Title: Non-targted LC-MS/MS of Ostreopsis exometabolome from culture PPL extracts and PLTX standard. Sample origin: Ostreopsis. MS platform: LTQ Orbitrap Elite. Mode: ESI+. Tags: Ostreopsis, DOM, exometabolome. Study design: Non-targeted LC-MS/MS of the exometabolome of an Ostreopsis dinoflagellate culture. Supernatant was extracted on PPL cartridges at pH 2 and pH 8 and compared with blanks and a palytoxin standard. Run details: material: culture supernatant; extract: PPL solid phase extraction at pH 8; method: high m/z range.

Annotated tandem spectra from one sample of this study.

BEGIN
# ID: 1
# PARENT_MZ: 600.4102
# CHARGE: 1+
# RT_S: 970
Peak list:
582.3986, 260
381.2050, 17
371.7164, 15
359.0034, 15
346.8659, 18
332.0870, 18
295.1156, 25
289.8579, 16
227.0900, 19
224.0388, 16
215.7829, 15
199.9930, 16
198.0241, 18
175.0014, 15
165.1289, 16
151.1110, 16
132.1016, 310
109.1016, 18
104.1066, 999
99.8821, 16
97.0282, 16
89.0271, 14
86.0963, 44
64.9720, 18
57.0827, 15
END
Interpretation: Formula only (level 4): C32H57NO9, [M+H]+.
Peaks:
- 582.3986 C32H56NO8+
- 132.1016 C6H14NO2+
- 104.1066 C5H14NO+
- 86.0963 C5H12N+

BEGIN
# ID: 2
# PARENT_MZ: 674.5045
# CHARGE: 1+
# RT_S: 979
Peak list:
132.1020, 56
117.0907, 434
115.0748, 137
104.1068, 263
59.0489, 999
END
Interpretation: Ion formula C33H72NO12+; adduct and structure open.
Peaks:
- 117.0907 C6H13O2+
- 115.0748 C6H11O2+
- 59.0489 C3H7O+

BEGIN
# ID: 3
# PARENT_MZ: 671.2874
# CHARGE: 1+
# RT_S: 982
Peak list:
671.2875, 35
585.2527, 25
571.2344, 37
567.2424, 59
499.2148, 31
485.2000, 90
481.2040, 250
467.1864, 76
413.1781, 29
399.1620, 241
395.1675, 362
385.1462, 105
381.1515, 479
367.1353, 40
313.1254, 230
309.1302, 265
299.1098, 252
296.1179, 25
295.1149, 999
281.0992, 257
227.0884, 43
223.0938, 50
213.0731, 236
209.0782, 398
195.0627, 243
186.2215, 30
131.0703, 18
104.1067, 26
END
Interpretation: Likely formula C30H48O15 ([M+Na]+, ion C30H48NaO15+).
Peaks:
- 671.2875 precursor
- 467.1864 C21H32NaO10+
- 399.1620 C17H28NaO9+
- 385.1462 C16H26NaO9+
- 381.1515 C17H26NaO8+
- 313.1254 C13H22NaO7+
- 309.1302 C14H22NaO6+
- 299.1098 C12H20NaO7+
- 295.1149 C13H20NaO6+
- 281.0992 C12H18NaO6+
- 227.0884 C9H16NaO5+
- 223.0938 C10H16NaO4+
- 213.0731 C8H14NaO5+
- 209.0782 C9H14NaO4+
- 195.0627 C8H12NaO4+

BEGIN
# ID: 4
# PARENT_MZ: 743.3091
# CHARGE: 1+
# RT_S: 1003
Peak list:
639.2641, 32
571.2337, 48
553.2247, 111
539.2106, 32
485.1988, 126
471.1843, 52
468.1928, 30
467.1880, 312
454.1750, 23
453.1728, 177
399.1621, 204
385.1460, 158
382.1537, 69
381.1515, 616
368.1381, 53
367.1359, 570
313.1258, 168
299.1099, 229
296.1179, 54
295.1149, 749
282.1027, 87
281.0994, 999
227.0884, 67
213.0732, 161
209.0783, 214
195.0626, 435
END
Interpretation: Likely formula C33H52O17 ([M+Na]+, ion C33H52NaO17+).
Peaks:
- 571.2337 C25H40NaO13+
- 399.1621 C17H28NaO9+
- 385.1460 C16H26NaO9+
- 381.1515 C17H26NaO8+
- 367.1359 C16H24NaO8+
- 313.1258 C13H22NaO7+
- 299.1099 C12H20NaO7+
- 295.1149 C13H20NaO6+
- 281.0994 C12H18NaO6+
- 227.0884 C9H16NaO5+
- 213.0732 C8H14NaO5+
- 209.0783 C9H14NaO4+
- 195.0626 C8H12NaO4+
Candidates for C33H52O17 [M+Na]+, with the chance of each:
- COC(=O)CC(C)OC(=O)CC(C)OC(=O)CC(C)OC(=O)CC(C)OC(=O)CC(C)OC(=O)CC(C)OC(=O)CC(C)OC(=O)CC(C)O (in silico): 0.16
- other: 0.84

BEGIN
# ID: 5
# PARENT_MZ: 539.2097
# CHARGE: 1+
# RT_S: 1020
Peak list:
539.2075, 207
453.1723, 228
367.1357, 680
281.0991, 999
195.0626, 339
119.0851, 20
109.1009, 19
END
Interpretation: Ion formula C24H36NaO12+; adduct and structure open.
Peaks:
- 539.2075 precursor
- 453.1723 C20H30NaO10+
- 367.1357 C16H24NaO8+
- 281.0991 C12H18NaO6+
- 195.0626 C8H12NaO4+

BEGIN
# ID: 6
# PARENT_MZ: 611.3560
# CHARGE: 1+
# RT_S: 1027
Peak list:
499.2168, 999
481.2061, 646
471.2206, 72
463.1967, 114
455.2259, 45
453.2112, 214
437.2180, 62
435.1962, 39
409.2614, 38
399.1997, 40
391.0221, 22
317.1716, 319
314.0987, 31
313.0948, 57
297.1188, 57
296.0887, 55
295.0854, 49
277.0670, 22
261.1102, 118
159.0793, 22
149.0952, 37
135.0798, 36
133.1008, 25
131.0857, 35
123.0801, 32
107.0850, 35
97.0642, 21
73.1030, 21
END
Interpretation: Unassigned.

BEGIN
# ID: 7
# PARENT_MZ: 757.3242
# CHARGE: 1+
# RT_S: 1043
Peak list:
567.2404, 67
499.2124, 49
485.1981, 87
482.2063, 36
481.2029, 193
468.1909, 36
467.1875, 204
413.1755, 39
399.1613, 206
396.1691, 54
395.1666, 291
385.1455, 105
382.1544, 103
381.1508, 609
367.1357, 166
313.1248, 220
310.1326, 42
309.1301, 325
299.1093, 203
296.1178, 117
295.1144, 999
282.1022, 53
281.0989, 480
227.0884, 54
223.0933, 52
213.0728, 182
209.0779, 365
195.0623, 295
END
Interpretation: Likely formula C34H54O17 ([M+Na]+, ion C34H54NaO17+). Class: Carboxylic acids and derivatives.
Peaks:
- 499.2124 C22H36NaO11+
- 485.1981 C21H34NaO11+
- 481.2029 C22H34NaO10+
- 467.1875 C21H32NaO10+
- 399.1613 C17H28NaO9+
- 395.1666 C18H28NaO8+
- 385.1455 C16H26NaO9+
- 381.1508 C17H26NaO8+
- 367.1357 C16H24NaO8+
- 313.1248 C13H22NaO7+
- 309.1301 C14H22NaO6+
- 299.1093 C12H20NaO7+
- 295.1144 C13H20NaO6+
- 281.0989 C12H18NaO6+
- 227.0884 C9H16NaO5+
- 223.0933 C10H16NaO4+
- 213.0728 C8H14NaO5+
- 209.0779 C9H14NaO4+
- 195.0623 C8H12NaO4+

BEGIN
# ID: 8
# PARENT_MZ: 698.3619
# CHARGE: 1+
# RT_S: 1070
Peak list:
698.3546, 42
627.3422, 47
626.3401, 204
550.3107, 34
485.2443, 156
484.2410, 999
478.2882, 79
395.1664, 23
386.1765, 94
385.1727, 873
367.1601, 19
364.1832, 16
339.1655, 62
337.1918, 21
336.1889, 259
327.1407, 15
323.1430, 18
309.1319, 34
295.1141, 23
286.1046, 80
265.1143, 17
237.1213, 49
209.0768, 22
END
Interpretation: No confident match or formula.

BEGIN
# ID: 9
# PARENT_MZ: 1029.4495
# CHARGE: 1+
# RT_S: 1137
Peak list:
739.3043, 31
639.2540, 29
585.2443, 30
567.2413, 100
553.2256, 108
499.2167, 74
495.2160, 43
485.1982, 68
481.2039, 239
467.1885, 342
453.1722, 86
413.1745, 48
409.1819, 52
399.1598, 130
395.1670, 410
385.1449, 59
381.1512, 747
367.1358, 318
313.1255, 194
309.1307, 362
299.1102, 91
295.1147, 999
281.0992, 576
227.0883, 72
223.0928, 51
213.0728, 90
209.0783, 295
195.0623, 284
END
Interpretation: Unknown.

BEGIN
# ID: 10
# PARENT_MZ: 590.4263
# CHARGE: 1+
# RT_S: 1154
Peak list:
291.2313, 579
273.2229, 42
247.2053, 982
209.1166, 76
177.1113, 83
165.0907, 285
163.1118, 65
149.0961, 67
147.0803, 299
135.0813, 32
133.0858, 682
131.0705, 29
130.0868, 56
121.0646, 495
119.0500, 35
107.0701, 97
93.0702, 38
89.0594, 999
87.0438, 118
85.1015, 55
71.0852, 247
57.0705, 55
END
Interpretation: Ion formula C31H60NO9+; adduct and structure open. Class: Phenol ethers.
Peaks:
- 291.2313 C19H31O2+
- 247.2053 C17H27O+
- 209.1166 C12H17O3+
- 165.0907 C10H13O2+
- 163.1118 C11H15O+
- 149.0961 C10H13O+
- 147.0803 C10H11O+
- 121.0646 C8H9O+
- 107.0701 C4H11O3+
- 87.0438 C4H7O2+
- 85.1015 C6H13+
- 71.0852 C5H11+
- 57.0705 C4H9+

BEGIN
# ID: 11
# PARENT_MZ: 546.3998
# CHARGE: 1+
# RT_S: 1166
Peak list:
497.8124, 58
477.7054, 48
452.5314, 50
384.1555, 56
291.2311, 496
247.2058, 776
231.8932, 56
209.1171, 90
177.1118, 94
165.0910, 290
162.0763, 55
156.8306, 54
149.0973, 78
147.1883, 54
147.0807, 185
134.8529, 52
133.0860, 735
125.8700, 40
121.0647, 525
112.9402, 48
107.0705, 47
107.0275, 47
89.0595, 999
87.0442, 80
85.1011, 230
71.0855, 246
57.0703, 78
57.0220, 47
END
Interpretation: Likely formula C29H52O8 ([M+NH4]+, ion C29H56NO8+).
Peaks:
- 291.2311 C19H31O2+
- 247.2058 C17H27O+
- 209.1171 C12H17O3+
- 165.0910 C10H13O2+
- 162.0763 C6H12NO4+
- 147.0807 C10H11O+
- 121.0647 C8H9O+
- 107.0705 C4H11O3+
- 87.0442 C4H7O2+
- 85.1011 C6H13+
- 71.0855 C5H11+
- 57.0703 C4H9+
Candidates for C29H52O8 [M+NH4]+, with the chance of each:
- CCCCCCCCCc1ccc(OCCOCCOCCOCCOCCOCCOCCO)cc1: 0.49
- CCCCCCC(C)(C)c1ccc(OCCOCCOCCOCCOCCOCCOCCO)cc1: 0.06
- CCC(C)CCC(CC)c1ccc(OCCOCCOCCOCCOCCOCCOCCO)cc1: 0.05
- CC(C)CCCCCCc1ccc(OCCOCCOCCOCCOCCOCCOCCO)cc1: 0.03
- other: 0.37

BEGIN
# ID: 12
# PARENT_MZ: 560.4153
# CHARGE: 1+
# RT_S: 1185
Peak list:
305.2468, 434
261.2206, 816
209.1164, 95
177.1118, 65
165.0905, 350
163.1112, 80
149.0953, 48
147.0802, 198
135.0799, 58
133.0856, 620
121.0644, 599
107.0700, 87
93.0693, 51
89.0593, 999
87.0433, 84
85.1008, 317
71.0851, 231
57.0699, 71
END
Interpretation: Likely formula C30H54O8 ([M+NH4]+, ion C30H58NO8+).
Peaks:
- 305.2468 C20H33O2+
- 261.2206 C18H29O+
- 209.1164 C12H17O3+
- 165.0905 C10H13O2+
- 163.1112 C11H15O+
- 149.0953 C10H13O+
- 147.0802 C10H11O+
- 135.0799 C9H11O+
- 121.0644 C8H9O+
- 107.0700 C4H11O3+
- 93.0693 C7H9+
- 87.0433 C4H7O2+
- 85.1008 C6H13+
- 71.0851 C5H11+
- 57.0699 C4H9+

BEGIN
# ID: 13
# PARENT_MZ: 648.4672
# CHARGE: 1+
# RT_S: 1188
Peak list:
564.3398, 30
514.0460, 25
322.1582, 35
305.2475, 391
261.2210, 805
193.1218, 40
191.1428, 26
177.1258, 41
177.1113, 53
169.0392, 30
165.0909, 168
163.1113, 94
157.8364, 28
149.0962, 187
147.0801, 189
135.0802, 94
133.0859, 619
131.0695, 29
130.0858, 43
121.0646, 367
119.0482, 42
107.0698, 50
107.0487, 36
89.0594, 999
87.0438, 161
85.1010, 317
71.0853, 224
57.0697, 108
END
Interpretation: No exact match. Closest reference: Nonoxynol-9, CCCCCCCCCc1ccc(OCCOCCOCCOCCOCCOCCOCCOCCOCCO)cc1 ([M+NH4]+ 634.4525), shifted by +14.0157 (+CH2). Formula C34H62O10, [M+NH4]+. Suggests one more CH2 (methylated form or homolog). Treat the relationship as a lead only.
Peaks:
- 305.2475 C20H33O2+
- 261.2210 C18H29O+
- 193.1218 C12H17O2+
- 165.0909 C10H13O2+
- 163.1113 C11H15O+
- 149.0962 C10H13O+
- 147.0801 C10H11O+
- 135.0802 C9H11O+
- 131.0695 C6H11O3+
- 121.0646 C8H9O+
- 119.0482 C8H7O+
- 107.0698 C4H11O3+
- 87.0438 C4H7O2+
- 85.1010 C6H13+
- 71.0853 C5H11+
- 57.0697 C4H9+

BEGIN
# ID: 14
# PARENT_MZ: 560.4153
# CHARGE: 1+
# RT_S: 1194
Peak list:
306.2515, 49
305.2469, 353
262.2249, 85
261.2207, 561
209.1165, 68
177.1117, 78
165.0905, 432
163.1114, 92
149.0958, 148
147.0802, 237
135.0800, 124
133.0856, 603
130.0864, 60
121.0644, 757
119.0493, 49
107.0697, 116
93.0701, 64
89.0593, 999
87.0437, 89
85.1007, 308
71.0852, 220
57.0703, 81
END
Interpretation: Likely formula C30H54O8 ([M+NH4]+, ion C30H58NO8+).
Peaks:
- 305.2469 C20H33O2+
- 261.2207 C18H29O+
- 209.1165 C12H17O3+
- 165.0905 C10H13O2+
- 163.1114 C11H15O+
- 149.0958 C10H13O+
- 147.0802 C10H11O+
- 135.0800 C9H11O+
- 121.0644 C8H9O+
- 119.0493 C8H7O+
- 107.0697 C4H11O3+
- 93.0701 C7H9+
- 87.0437 C4H7O2+
- 85.1007 C6H13+
- 71.0852 C5H11+
- 57.0703 C4H9+
Candidates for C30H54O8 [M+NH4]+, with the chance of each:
- CCCCCCCCCCc1ccc(OCCOCCOCCOCCOCCOCCOCCO)cc1 (in silico): 0.14
- CCCCCCCC(C)(C)c1ccc(OCCOCCOCCOCCOCCOCCOCCO)cc1 (in silico): 0.04
- other: 0.82

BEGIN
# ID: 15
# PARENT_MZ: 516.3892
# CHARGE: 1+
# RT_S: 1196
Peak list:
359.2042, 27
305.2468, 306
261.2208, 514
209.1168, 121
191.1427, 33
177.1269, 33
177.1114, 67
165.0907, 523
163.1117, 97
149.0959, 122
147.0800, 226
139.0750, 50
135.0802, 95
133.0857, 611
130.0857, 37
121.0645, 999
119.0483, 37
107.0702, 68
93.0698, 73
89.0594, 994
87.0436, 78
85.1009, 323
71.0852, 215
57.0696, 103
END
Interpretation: Likely formula C28H50O7 ([M+NH4]+, ion C28H54NO7+).
Peaks:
- 261.2208 C18H29O+
- 209.1168 C12H17O3+
- 165.0907 C10H13O2+
- 163.1117 C11H15O+
- 149.0959 C10H13O+
- 147.0800 C10H11O+
- 139.0750 C8H11O2+
- 135.0802 C9H11O+
- 121.0645 C8H9O+
- 107.0702 C4H11O3+
- 93.0698 C7H9+
- 87.0436 C4H7O2+
- 85.1009 C6H13+
- 71.0852 C5H11+
- 57.0696 C4H9+
Candidates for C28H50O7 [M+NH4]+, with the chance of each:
- CCCCCCCCCCc1ccc(OCCOCCOCCOCCOCCOCCO)cc1: 0.15
- other: 0.85

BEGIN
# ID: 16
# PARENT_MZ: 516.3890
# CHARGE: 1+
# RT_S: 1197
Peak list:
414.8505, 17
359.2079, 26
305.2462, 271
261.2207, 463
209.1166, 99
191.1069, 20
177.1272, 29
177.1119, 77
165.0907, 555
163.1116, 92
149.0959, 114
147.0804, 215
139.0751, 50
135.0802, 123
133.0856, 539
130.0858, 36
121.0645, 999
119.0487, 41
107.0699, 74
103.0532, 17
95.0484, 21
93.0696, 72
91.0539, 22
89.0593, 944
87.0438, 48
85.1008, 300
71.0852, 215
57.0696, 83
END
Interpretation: Likely formula C28H50O7 ([M+NH4]+, ion C28H54NO7+).
Peaks:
- 261.2207 C18H29O+
- 209.1166 C12H17O3+
- 165.0907 C10H13O2+
- 163.1116 C11H15O+
- 149.0959 C10H13O+
- 147.0804 C10H11O+
- 139.0751 C8H11O2+
- 135.0802 C9H11O+
- 121.0645 C8H9O+
- 119.0487 C8H7O+
- 107.0699 C4H11O3+
- 93.0696 C7H9+
- 87.0438 C4H7O2+
- 85.1008 C6H13+
- 71.0852 C5H11+
- 57.0696 C4H9+
Candidates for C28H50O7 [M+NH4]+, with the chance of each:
- CCCCCCCCCCc1ccc(OCCOCCOCCOCCOCCOCCO)cc1: 0.15
- other: 0.85

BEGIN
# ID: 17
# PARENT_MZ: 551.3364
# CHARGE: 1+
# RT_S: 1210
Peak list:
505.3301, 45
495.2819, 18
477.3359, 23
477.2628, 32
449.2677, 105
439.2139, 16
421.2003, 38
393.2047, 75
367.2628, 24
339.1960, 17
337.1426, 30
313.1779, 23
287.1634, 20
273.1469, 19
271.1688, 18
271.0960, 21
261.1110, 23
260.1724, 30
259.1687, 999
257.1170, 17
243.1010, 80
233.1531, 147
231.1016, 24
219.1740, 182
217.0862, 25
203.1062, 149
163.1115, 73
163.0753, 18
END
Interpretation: Ion formula probably C34H47O6+.
Peaks:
- 505.3301 C33H45O4+
- 449.2677 C29H37O4+
- 393.2047 C25H29O4+
- 259.1687 C17H23O2+
- 243.1010 C15H15O3+
- 233.1531 C15H21O2+
- 219.1740 C15H23O+
- 203.1062 C13H15O2+
- 163.1115 C11H15O+

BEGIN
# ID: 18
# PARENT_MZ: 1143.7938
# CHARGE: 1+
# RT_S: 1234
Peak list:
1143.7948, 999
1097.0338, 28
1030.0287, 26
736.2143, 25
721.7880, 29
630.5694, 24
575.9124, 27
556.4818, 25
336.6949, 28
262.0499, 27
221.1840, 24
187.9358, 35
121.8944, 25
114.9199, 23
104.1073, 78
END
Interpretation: No confident match or formula.

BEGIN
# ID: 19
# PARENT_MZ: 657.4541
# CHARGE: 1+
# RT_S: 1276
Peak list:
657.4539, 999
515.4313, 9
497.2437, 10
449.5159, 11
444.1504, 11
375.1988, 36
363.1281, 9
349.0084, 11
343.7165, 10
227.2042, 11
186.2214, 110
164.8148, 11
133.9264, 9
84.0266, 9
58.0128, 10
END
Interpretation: Not annotated.

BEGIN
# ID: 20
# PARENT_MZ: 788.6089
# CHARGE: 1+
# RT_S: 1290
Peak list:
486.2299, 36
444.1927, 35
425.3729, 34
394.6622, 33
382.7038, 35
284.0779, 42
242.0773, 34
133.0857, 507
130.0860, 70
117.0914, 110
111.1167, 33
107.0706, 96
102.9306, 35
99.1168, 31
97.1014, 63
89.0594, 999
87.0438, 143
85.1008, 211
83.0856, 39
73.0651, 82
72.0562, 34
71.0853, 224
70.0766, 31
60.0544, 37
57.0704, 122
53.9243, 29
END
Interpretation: Likely formula C40H82O13 ([M+NH4]+, ion C40H86NO13+).
Peaks:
- 133.0857 C6H13O3+
- 117.0914 C6H13O2+
- 107.0706 C4H11O3+
- 97.1014 C7H13+
- 89.0594 C4H9O2+
- 87.0438 C4H7O2+
- 85.1008 C6H13+
- 73.0651 C4H9O+
- 71.0853 C5H11+
- 57.0704 C4H9+
Candidates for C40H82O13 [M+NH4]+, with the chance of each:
- CCCCCCCCCCCCCCCCOCCOCCOCCOCCOCCOCCOCCOCCOCCOCCOCCOCCO: 0.30
- other: 0.70

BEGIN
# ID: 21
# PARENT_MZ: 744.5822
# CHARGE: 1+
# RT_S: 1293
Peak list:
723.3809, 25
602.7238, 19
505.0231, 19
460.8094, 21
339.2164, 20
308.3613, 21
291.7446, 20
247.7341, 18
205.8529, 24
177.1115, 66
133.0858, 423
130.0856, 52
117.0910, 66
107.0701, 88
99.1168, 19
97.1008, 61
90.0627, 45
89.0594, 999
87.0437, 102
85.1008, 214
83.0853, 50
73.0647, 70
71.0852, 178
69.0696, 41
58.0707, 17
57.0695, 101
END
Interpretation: Likely formula C38H78O12 ([M+NH4]+, ion C38H82NO12+).
Peaks:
- 177.1115 C8H17O4+
- 133.0858 C6H13O3+
- 117.0910 C6H13O2+
- 107.0701 C4H11O3+
- 97.1008 C7H13+
- 89.0594 C4H9O2+
- 87.0437 C4H7O2+
- 85.1008 C6H13+
- 83.0853 C6H11+
- 73.0647 C4H9O+
- 71.0852 C5H11+
- 69.0696 C5H9+
- 57.0695 C4H9+
Candidates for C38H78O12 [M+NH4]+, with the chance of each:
- CCCCCCCCCCCCCCCCOCCOCCOCCOCCOCCOCCOCCOCCOCCOCCOCCO: 0.44
- other: 0.56

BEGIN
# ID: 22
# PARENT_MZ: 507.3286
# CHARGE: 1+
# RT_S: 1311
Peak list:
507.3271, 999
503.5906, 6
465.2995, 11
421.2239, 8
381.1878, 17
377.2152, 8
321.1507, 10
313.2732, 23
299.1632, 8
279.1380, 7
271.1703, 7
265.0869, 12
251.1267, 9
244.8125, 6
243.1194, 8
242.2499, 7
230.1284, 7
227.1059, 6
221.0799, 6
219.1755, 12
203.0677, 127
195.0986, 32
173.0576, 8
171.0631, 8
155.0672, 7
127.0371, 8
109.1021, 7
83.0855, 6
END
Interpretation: No confident match or formula.
